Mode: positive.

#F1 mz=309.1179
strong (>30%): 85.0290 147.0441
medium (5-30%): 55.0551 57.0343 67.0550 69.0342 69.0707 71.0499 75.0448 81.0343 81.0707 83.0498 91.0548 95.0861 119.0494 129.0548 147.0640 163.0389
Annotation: The ion is C12H21O9+. (p = 0.99). Energy setting: 27.5.
Assigned peaks: 55.0551 = C4H7+; 57.0343 = C3H5O+; 67.0550 = C5H7+; 69.0342 = C4H5O+; 69.0707 = C5H9+; 71.0499 = C4H7O+; 75.0448 = C3H7O2+; 81.0343 = C5H5O+; 81.0707 = C6H9+; 83.0498 = C5H7O+; 85.0290 = C4H5O2+; 91.0548 = C7H7+; 95.0861 = C7H11+; 119.0494 = C8H7O+; 129.0548 = C6H9O3+; 147.0441 = C9H7O2+; 163.0389 = C9H7O3+

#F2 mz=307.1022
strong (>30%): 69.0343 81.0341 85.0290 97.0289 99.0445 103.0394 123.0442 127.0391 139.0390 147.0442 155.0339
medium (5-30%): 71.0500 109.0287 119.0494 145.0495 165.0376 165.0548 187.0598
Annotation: The ion is C12H19O9+. (p = 1.00). Energy setting: 27.5.
Structure candidates, most likely first: 30% CC(O)(CC(=O)O)CC(=O)OCC1OC(O)C(O)C(O)C1O as [M+H-H2O]+; 4% OCC1=CC(O)C(O)C(OC2C(CO)OC(O)C(O)C2O)O1 as [M+H-H2O]+; 4% CC(=O)OCC1OC(OC2COC(=O)C2)C(O)C(O)C1O as [M+H]+ (in silico); 62% none of these
Assigned peaks: 69.0343 = C4H5O+; 71.0500 = C4H7O+; 81.0341 = C5H5O+; 85.0290 = C4H5O2+; 97.0289 = C5H5O2+; 99.0445 = C5H7O2+; 103.0394 = C4H7O3+; 109.0287 = C6H5O2+; 119.0494 = C8H7O+; 123.0442 = C7H7O2+; 127.0391 = C6H7O3+; 139.0390 = C7H7O3+; 145.0495 = C6H9O4+; 147.0442 = C9H7O2+; 155.0339 = C7H7O4+; 165.0548 = C9H9O3+; 187.0598 = C8H11O5+

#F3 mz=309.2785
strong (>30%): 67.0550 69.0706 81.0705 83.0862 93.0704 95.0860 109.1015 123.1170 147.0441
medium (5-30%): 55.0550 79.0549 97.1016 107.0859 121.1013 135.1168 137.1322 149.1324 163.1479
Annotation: The ion is C20H37O2+. Likely class: Fatty Acyls. (p = 1.00). Energy setting: 27.5.
Assigned peaks: 55.0550 = C4H7+; 67.0550 = C5H7+; 69.0706 = C5H9+; 79.0549 = C6H7+; 81.0705 = C6H9+; 83.0862 = C6H11+; 93.0704 = C7H9+; 95.0860 = C7H11+; 97.1016 = C7H13+; 107.0859 = C8H11+; 109.1015 = C8H13+; 121.1013 = C9H13+; 123.1170 = C9H15+; 135.1168 = C10H15+; 137.1322 = C10H17+; 149.1324 = C11H17+; 163.1479 = C12H19+

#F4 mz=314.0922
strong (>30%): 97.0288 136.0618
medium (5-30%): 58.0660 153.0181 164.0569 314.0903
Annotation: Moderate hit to 5'-Deoxy-5'-(methylsulfinyl)adenosine, CS(=O)CC1OC(n2cnc3c(N)ncnc32)C(O)C1O; C11H15N5O4S as [M+H]+. The formula is firmer than the structure. Energy setting: 27.5.
Assigned peaks: 97.0288 = C5H5O2+; 136.0618 = C5H6N5+; 164.0569 = C6H6N5O+; 314.0903 = precursor

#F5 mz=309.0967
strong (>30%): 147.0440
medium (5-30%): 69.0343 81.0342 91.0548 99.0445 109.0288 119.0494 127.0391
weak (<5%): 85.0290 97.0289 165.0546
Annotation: The ion is C15H17O7+. Likely class: Cinnamic acids and derivatives. (p = 1.00). Energy setting: 27.5.
Assigned peaks: 69.0343 = C4H5O+; 81.0342 = C5H5O+; 85.0290 = C4H5O2+; 91.0548 = C7H7+; 97.0289 = C5H5O2+; 99.0445 = C5H7O2+; 109.0288 = C6H5O2+; 119.0494 = C8H7O+; 127.0391 = C6H7O3+; 147.0440 = C9H7O2+; 165.0546 = C9H9O3+

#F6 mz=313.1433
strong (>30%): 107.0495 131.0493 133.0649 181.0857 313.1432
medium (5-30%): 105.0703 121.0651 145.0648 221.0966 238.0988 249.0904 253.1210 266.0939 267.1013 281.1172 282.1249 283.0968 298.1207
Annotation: The ion is C19H21O4+. (p = 1.00). Energy setting: 27.5.
Assigned peaks: 105.0703 = C8H9+; 107.0495 = C7H7O+; 121.0651 = C8H9O+; 131.0493 = C9H7O+; 133.0649 = C9H9O+; 145.0648 = C10H9O+; 181.0857 = C10H13O3+; 221.0966 = C16H13O+ (C3H8O3 lost); 238.0988 = C16H14O2+•; 249.0904 = C17H13O2+ (C2H8O2 lost); 267.1013 = C17H15O3+ (C2H6O lost); 281.1172 = C18H17O3+ (CH4O lost); 283.0968 = C17H15O4+ (C2H6 lost); 298.1207 = C18H18O4+•; 313.1432 = precursor

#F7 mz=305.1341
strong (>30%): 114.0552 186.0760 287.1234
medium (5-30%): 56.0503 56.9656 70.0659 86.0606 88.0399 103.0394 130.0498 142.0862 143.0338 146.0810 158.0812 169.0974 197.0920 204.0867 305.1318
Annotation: [M+H]+ of C12H20N2O7. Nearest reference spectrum Deoxymugineic acid (DMA), O=C(O)C(O)CCNC(CCN1CCC1C(=O)O)C(=O)O; the fit is partial, so an isomer is as likely. Energy setting: 27.5.
Assigned peaks: 70.0659 = C4H8N+; 86.0606 = C4H8NO+; 88.0399 = C3H6NO2+; 103.0394 = C4H7O3+; 114.0552 = C5H8NO2+; 130.0498 = C5H8NO3+; 142.0862 = C7H12NO2+; 146.0810 = C6H12NO3+; 158.0812 = C7H12NO3+; 169.0974 = C8H13N2O2+; 186.0760 = C8H12NO4+; 197.0920 = C9H13N2O3+; 204.0867 = C8H14NO5+; 287.1234 = C12H19N2O6+ (H2O lost); 305.1318 = precursor

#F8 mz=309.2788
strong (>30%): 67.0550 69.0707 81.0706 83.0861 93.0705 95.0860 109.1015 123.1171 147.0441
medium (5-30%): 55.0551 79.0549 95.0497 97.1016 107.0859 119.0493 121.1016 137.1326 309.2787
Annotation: The ion is C20H37O2+. Likely class: Fatty Acyls. (p = 1.00). Energy setting: 27.5.
Assigned peaks: 55.0551 = C4H7+; 67.0550 = C5H7+; 69.0707 = C5H9+; 79.0549 = C6H7+; 81.0706 = C6H9+; 83.0861 = C6H11+; 93.0705 = C7H9+; 95.0497 = C6H7O+; 95.0860 = C7H11+; 97.1016 = C7H13+; 107.0859 = C8H11+; 109.1015 = C8H13+; 121.1016 = C9H13+; 123.1171 = C9H15+; 137.1326 = C10H17+; 309.2787 = precursor

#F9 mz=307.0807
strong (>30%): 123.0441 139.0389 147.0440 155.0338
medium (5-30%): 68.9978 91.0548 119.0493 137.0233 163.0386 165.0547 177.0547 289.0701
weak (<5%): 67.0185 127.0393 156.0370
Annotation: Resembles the [M+H]+ spectrum of 3`,4,4`,5,7-Pentahydroxyflavan (Oc1cc(O)c2c(c1)OC(c1ccc(O)c(O)c1)CC2O, m/z 291.0863); the precursor differs by +O. Ion C15H15O7+, neutral C15H14O7. Reads as an extra oxygen (hydroxylated or oxidized form). Treat the relationship as a lead only. Energy setting: 27.5.
Assigned peaks: 68.9978 = C3HO2+; 91.0548 = C7H7+; 119.0493 = C8H7O+; 123.0441 = C7H7O2+; 127.0393 = C6H7O3+; 137.0233 = C7H5O3+; 139.0389 = C7H7O3+; 147.0440 = C9H7O2+; 155.0338 = C7H7O4+; 163.0386 = C9H7O3+; 165.0547 = C9H9O3+; 177.0547 = C10H9O3+

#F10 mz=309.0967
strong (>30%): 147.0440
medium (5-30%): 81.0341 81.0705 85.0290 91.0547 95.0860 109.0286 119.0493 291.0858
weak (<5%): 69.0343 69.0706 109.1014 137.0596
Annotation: The ion is C15H17O7+. Likely class: Cinnamic acids and derivatives. (p = 1.00). Energy setting: 27.5.
Assigned peaks: 69.0343 = C4H5O+; 69.0706 = C5H9+; 81.0341 = C5H5O+; 81.0705 = C6H9+; 85.0290 = C4H5O2+; 91.0547 = C7H7+; 95.0860 = C7H11+; 109.0286 = C6H5O2+; 109.1014 = C8H13+; 119.0493 = C8H7O+; 137.0596 = C8H9O2+; 147.0440 = C9H7O2+; 291.0858 = C15H15O6+ (H2O lost)

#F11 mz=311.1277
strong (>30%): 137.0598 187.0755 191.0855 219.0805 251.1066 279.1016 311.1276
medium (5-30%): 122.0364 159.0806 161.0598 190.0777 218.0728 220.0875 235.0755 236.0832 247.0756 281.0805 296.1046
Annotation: The ion is C19H19O4+. (p = 1.00). Energy setting: 27.5.
Assigned peaks: 122.0364 = C7H6O2+•; 137.0598 = C8H9O2+; 159.0806 = C11H11O+; 161.0598 = C10H9O2+; 187.0755 = C12H11O2+; 190.0777 = C15H10+•; 191.0855 = C15H11+; 218.0728 = C16H10O+•; 219.0805 = C16H11O+ (C3H8O3 lost); 235.0755 = C16H11O2+ (C3H8O2 lost); 236.0832 = C16H12O2+•; 247.0756 = C17H11O2+ (C2H8O2 lost); 251.1066 = C17H15O2+ (C2H4O2 lost); 279.1016 = C18H15O3+ (CH4O lost); 281.0805 = C17H13O4+ (C2H6 lost); 296.1046 = C18H16O4+•; 311.1276 = precursor

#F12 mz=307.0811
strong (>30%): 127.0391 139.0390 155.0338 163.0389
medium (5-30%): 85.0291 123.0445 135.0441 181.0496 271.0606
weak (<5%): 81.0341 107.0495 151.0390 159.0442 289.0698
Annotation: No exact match. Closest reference: epicatechin, Oc1cc(O)c2c(c1)OC(c1ccc(O)c(O)c1)C(O)C2 ([M+H]+ 291.0863), shifted by +15.9949 (+O). Likely C15H14O7, observed as [M+H]+. Likely change: an extra oxygen (hydroxylated or oxidized form). Treat the relationship as a lead only. Energy setting: 27.5.
Assigned peaks: 81.0341 = C5H5O+; 85.0291 = C4H5O2+; 107.0495 = C7H7O+; 123.0445 = C7H7O2+; 127.0391 = C6H7O3+; 135.0441 = C8H7O2+; 139.0390 = C7H7O3+; 155.0338 = C7H7O4+; 159.0442 = C10H7O2+; 163.0389 = C9H7O3+; 181.0496 = C9H9O4+

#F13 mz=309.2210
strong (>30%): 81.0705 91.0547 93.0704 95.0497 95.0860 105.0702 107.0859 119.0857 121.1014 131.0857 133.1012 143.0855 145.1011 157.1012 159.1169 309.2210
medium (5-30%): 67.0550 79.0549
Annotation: The ion is C22H29O+. (p = 0.97). Energy setting: 27.5.
Structure candidates, most likely first: 19% CC(C=CC=C(C)C=CC1C(C)=CC(O)CC1(C)C)=CC=CC=O as [M+H-H2O]+; 11% CC(C=CC=C(C)C=CC=CC1=C(C)C=CCC1(C)C)=CC=O as [M+H]+; 4% 2,6,11,15-tetramethyloctadeca-2,4,6,8,10,12,14,16-octaenal, CC=CC(C)=CC=CC(C)=CC=CC=C(C)C=CC=C(C)C=O as [M+H]+; 66% none of these
Assigned peaks: 67.0550 = C5H7+; 79.0549 = C6H7+; 81.0705 = C6H9+; 91.0547 = C7H7+; 93.0704 = C7H9+; 95.0497 = C6H7O+; 95.0860 = C7H11+; 105.0702 = C8H9+; 107.0859 = C8H11+; 119.0857 = C9H11+; 121.1014 = C9H13+; 131.0857 = C10H11+; 133.1012 = C10H13+; 143.0855 = C11H11+; 145.1011 = C11H13+; 157.1012 = C12H13+; 159.1169 = C12H15+; 309.2210 = precursor

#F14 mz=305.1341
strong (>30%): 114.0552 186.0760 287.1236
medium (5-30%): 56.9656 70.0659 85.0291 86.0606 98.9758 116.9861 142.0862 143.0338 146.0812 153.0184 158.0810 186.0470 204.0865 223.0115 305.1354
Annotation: [M+H]+ of C12H20N2O7. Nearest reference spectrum Deoxymugineic acid (DMA), O=C(O)C(O)CCNC(CCN1CCC1C(=O)O)C(=O)O; the fit is partial, so an isomer is as likely. Energy setting: 27.5.
Assigned peaks: 70.0659 = C4H8N+; 86.0606 = C4H8NO+; 114.0552 = C5H8NO2+; 142.0862 = C7H12NO2+; 146.0812 = C6H12NO3+; 158.0810 = C7H12NO3+; 186.0760 = C8H12NO4+; 204.0865 = C8H14NO5+; 287.1236 = C12H19N2O6+ (H2O lost); 305.1354 = precursor

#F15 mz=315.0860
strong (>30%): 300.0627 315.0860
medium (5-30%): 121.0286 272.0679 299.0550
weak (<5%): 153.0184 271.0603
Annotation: [M+H]+, C17H14O6, COc1cc(O)c2c(=O)c(OC)c(-c3ccc(O)cc3)oc2c1, Jaranol [level 2]. Class: Phenylpropanoids and polyketides > Flavonoids. Energy setting: 27.5.
Assigned peaks: 121.0286 = C7H5O2+; 271.0603 = C15H11O5+ (C2H4O lost); 272.0679 = C15H12O5+•; 299.0550 = C16H11O6+ (CH4 lost); 300.0627 = C16H12O6+•; 315.0860 = precursor

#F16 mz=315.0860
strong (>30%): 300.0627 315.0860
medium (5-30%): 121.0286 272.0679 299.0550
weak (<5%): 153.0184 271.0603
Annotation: Putatively Jaranol (C17H14O6, [M+H]+): COc1cc(O)c2c(=O)c(OC)c(-c3ccc(O)cc3)oc2c1. Class: Phenylpropanoids and polyketides / Flavonoids. Energy setting: 27.5.
Assigned peaks: 121.0286 = C7H5O2+; 271.0603 = C15H11O5+ (C2H4O lost); 272.0679 = C15H12O5+•; 299.0550 = C16H11O6+ (CH4 lost); 300.0627 = C16H12O6+•; 315.0860 = precursor

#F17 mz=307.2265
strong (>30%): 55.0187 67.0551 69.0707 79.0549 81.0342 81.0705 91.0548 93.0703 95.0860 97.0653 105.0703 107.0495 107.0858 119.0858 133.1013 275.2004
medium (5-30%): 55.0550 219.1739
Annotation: The ion is C19H31O3+. (p = 1.00). Energy setting: 27.5.
Structure candidates for C19H30O3 [M+H]+, most likely first: 10% CCC=CCC1C(=O)C=CC1CCCCCCCC(=O)OC; 90% none of these
Assigned peaks: 55.0187 = C3H3O+; 55.0550 = C4H7+; 67.0551 = C5H7+; 69.0707 = C5H9+; 79.0549 = C6H7+; 81.0342 = C5H5O+; 81.0705 = C6H9+; 91.0548 = C7H7+; 93.0703 = C7H9+; 95.0860 = C7H11+; 97.0653 = C6H9O+; 105.0703 = C8H9+; 107.0495 = C7H7O+; 107.0858 = C8H11+; 119.0858 = C9H11+; 133.1013 = C10H13+; 219.1739 = C15H23O+ (C4H8O2 lost); 275.2004 = C18H27O2+ (CH4O lost)

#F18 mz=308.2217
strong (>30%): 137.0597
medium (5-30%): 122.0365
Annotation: Level 2: Dihydrocapsaicin | C18H29NO3 | [M+H]+ | COc1cc(CNC(=O)CCCCCCC(C)C)ccc1O Ambiguous: n-vanillyldecanamide (CCCCCCCCCC(=O)NCc1ccc(O)c(OC)c1) fits too. Class: Benzenoids > Phenols. Energy setting: 27.5.
Assigned peaks: 137.0597 = C8H9O2+

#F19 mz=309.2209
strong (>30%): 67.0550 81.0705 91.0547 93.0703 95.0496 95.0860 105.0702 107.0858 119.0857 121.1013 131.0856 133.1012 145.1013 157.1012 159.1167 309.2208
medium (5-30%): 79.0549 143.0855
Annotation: The ion is C22H29O+. (p = 0.97). Energy setting: 27.5.
Assigned peaks: 67.0550 = C5H7+; 79.0549 = C6H7+; 81.0705 = C6H9+; 91.0547 = C7H7+; 93.0703 = C7H9+; 95.0496 = C6H7O+; 95.0860 = C7H11+; 105.0702 = C8H9+; 107.0858 = C8H11+; 119.0857 = C9H11+; 121.1013 = C9H13+; 131.0856 = C10H11+; 133.1012 = C10H13+; 143.0855 = C11H11+; 145.1013 = C11H13+; 157.1012 = C12H13+; 159.1167 = C12H15+; 309.2208 = precursor

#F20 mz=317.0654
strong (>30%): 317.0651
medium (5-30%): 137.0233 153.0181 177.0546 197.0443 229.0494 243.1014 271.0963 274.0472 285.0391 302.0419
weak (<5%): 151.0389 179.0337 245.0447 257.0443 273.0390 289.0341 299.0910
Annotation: The ion is C16H13O7+. (p = 1.00). Energy setting: 27.5.
Assigned peaks: 137.0233 = C7H5O3+; 151.0389 = C8H7O3+; 153.0181 = C7H5O4+; 177.0546 = C10H9O3+; 179.0337 = C9H7O4+; 197.0443 = C9H9O5+; 229.0494 = C13H9O4+ (C3H4O3 lost); 245.0447 = C13H9O5+ (C3H4O2 lost); 257.0443 = C14H9O5+ (C2H4O2 lost); 273.0390 = C14H9O6+ (C2H4O lost); 274.0472 = C14H10O6+•; 285.0391 = C15H9O6+ (CH4O lost); 289.0341 = C14H9O7+ (C2H4 lost); 302.0419 = C15H10O7+•; 317.0651 = precursor

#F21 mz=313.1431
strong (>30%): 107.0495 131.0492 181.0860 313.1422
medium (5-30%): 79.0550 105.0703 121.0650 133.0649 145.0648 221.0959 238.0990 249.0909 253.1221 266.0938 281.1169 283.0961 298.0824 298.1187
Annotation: The ion is C19H21O4+. (p = 1.00). Energy setting: 27.5.
Assigned peaks: 79.0550 = C6H7+; 105.0703 = C8H9+; 107.0495 = C7H7O+; 121.0650 = C8H9O+; 131.0492 = C9H7O+; 133.0649 = C9H9O+; 145.0648 = C10H9O+; 181.0860 = C10H13O3+; 221.0959 = C16H13O+ (C3H8O3 lost); 238.0990 = C16H14O2+•; 249.0909 = C17H13O2+ (C2H8O2 lost); 253.1221 = C17H17O2+ (C2H4O2 lost); 266.0938 = C17H14O3+•; 281.1169 = C18H17O3+ (CH4O lost); 283.0961 = C17H15O4+ (C2H6 lost); 313.1422 = precursor

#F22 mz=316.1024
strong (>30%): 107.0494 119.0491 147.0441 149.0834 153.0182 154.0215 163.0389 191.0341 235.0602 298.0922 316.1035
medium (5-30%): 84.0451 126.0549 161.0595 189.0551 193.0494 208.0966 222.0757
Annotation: The ion is C13H18NO8+. (p = 0.90). Energy setting: 27.5.
Assigned peaks: 84.0451 = C4H6NO+; 107.0494 = C7H7O+; 119.0491 = C8H7O+; 126.0549 = C6H8NO2+; 147.0441 = C9H7O2+; 149.0834 = C9H11NO+•; 153.0182 = C7H5O4+; 161.0595 = C10H9O2+; 163.0389 = C9H7O3+; 189.0551 = C11H9O3+; 191.0341 = C10H7O4+; 193.0494 = C10H9O4+; 208.0966 = C11H14NO3+; 222.0757 = C11H12NO4+ (C2H6O4 lost); 235.0602 = C12H11O5+ (CH7NO3 lost); 298.0922 = C13H16NO7+ (H2O lost); 316.1035 = precursor

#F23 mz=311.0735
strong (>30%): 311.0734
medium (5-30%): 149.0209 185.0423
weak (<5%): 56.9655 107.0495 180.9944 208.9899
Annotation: Ion C12H16NaO8+, likely [M+Na]+ of C12H16O8; structure open. (p = 0.96). Energy setting: 27.5.
Structure candidates for C12H16O8 [M+Na]+, most likely first: 11% Cc1occc(=O)c1OC1OC(CO)C(O)C(O)C1O; 89% none of these
Assigned peaks: 107.0495 = C7H7O+; 149.0209 = C6H6NaO3+; 185.0423 = C6H10NaO5+; 311.0734 = precursor

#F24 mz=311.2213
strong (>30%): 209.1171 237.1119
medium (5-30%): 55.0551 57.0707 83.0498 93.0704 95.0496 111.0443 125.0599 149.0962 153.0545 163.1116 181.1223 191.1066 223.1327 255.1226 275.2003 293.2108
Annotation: The ion is C18H31O4+. (p = 0.99). Energy setting: 27.5.
Assigned peaks: 55.0551 = C4H7+; 57.0707 = C4H9+; 83.0498 = C5H7O+; 93.0704 = C7H9+; 95.0496 = C6H7O+; 111.0443 = C6H7O2+; 125.0599 = C7H9O2+; 149.0962 = C10H13O+; 153.0545 = C8H9O3+; 163.1116 = C11H15O+; 181.1223 = C11H17O2+; 209.1171 = C12H17O3+; 223.1327 = C13H19O3+ (C5H12O lost); 275.2003 = C18H27O2+ (2 H2O lost); 293.2108 = C18H29O3+ (H2O lost)

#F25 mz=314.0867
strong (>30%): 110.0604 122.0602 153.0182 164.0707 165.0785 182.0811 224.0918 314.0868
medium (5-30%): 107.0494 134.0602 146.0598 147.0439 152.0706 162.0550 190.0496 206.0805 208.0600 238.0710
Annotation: The ion is C13H16NO8+. (p = 0.98). Energy setting: 27.5.
Assigned peaks: 107.0494 = C7H7O+; 110.0604 = C6H8NO+; 122.0602 = C7H8NO+; 134.0602 = C8H8NO+; 146.0598 = C9H8NO+; 147.0439 = C9H7O2+; 152.0706 = C8H10NO2+; 153.0182 = C7H5O4+; 162.0550 = C9H8NO2+; 164.0707 = C9H10NO2+; 165.0785 = C9H11NO2+•; 182.0811 = C9H12NO3+; 190.0496 = C10H8NO3+; 206.0805 = C11H12NO3+; 208.0600 = C10H10NO4+; 224.0918 = C11H14NO4+ (C2H2O4 lost); 238.0710 = C11H12NO5+ (C2H4O3 lost); 314.0868 = precursor

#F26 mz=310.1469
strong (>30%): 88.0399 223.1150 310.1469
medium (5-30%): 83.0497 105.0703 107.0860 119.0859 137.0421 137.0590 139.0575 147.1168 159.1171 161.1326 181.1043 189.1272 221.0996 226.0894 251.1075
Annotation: The ion is C16H24NO3S+. (p = 0.97). Energy setting: 27.5.
Assigned peaks: 83.0497 = C5H7O+; 88.0399 = C3H6NO2+; 105.0703 = C8H9+; 107.0860 = C8H11+; 119.0859 = C9H11+; 137.0421 = C8H9S+; 137.0590 = C8H9O2+; 139.0575 = C8H11S+; 147.1168 = C11H15+; 159.1171 = C12H15+; 161.1326 = C12H17+; 181.1043 = C11H17S+; 189.1272 = C13H17O+; 221.0996 = C13H17OS+ (C3H7NO2 lost); 223.1150 = C13H19OS+ (C3H5NO2 lost); 226.0894 = C11H16NO2S+ (C5H8O lost); 310.1469 = precursor

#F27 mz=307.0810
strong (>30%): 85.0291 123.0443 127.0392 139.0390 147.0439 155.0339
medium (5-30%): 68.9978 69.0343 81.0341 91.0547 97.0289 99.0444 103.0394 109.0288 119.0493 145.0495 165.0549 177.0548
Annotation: Ion C15H15O7+, likely [M+H]+ of C15H14O7; structure open. (p = 0.95). Energy setting: 27.5.
Structure candidates for C15H14O7 [M+H]+, most likely first: 14% Oc1ccc(C2Oc3cc(O)c(O)c(O)c3CC2O)cc1O; 11% Leucocyanidin, Oc1cc(O)c2c(c1)OC(c1ccc(O)c(O)c1)C(O)C2O; 75% none of these
Assigned peaks: 68.9978 = C3HO2+; 69.0343 = C4H5O+; 81.0341 = C5H5O+; 85.0291 = C4H5O2+; 91.0547 = C7H7+; 97.0289 = C5H5O2+; 99.0444 = C5H7O2+; 103.0394 = C4H7O3+; 109.0288 = C6H5O2+; 119.0493 = C8H7O+; 123.0443 = C7H7O2+; 127.0392 = C6H7O3+; 139.0390 = C7H7O3+; 145.0495 = C6H9O4+; 147.0439 = C9H7O2+; 155.0339 = C7H7O4+; 165.0549 = C9H9O3+; 177.0548 = C10H9O3+

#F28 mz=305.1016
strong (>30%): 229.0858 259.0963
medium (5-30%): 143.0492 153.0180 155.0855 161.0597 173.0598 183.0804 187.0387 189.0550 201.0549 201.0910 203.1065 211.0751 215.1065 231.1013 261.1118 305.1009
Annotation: Ion C16H17O6+, likely [M+H]+ of C16H16O6; structure open. (p = 0.92). Energy setting: 27.5.
Assigned peaks: 143.0492 = C10H7O+; 153.0180 = C7H5O4+; 155.0855 = C12H11+; 161.0597 = C10H9O2+; 173.0598 = C11H9O2+; 183.0804 = C13H11O+; 187.0387 = C11H7O3+; 189.0550 = C11H9O3+; 201.0549 = C12H9O3+; 201.0910 = C13H13O2+; 203.1065 = C13H15O2+; 211.0751 = C14H11O2+ (C2H6O4 lost); 215.1065 = C14H15O2+ (C2H2O4 lost); 229.0858 = C14H13O3+ (C2H4O3 lost); 231.1013 = C14H15O3+ (C2H2O3 lost); 259.0963 = C15H15O4+ (CH2O2 lost); 261.1118 = C15H17O4+ (CO2 lost); 305.1009 = precursor

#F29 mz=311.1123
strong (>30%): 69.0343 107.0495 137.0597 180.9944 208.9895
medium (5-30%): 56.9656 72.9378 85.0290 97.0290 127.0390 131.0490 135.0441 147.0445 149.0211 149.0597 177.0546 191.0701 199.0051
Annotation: The ion is C15H19O7+. (p = 0.90). Energy setting: 27.5.
Assigned peaks: 69.0343 = C4H5O+; 85.0290 = C4H5O2+; 97.0290 = C5H5O2+; 107.0495 = C7H7O+; 127.0390 = C6H7O3+; 131.0490 = C9H7O+; 135.0441 = C8H7O2+; 137.0597 = C8H9O2+; 147.0445 = C9H7O2+; 149.0597 = C9H9O2+; 177.0546 = C10H9O3+; 191.0701 = C11H11O3+

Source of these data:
Species named by the depositors: Cheniella glauca
Mass spectrometer: Q Exactive
Study: Reference metabolome of Cheniella glauca, several tissues, redundant spectra removed
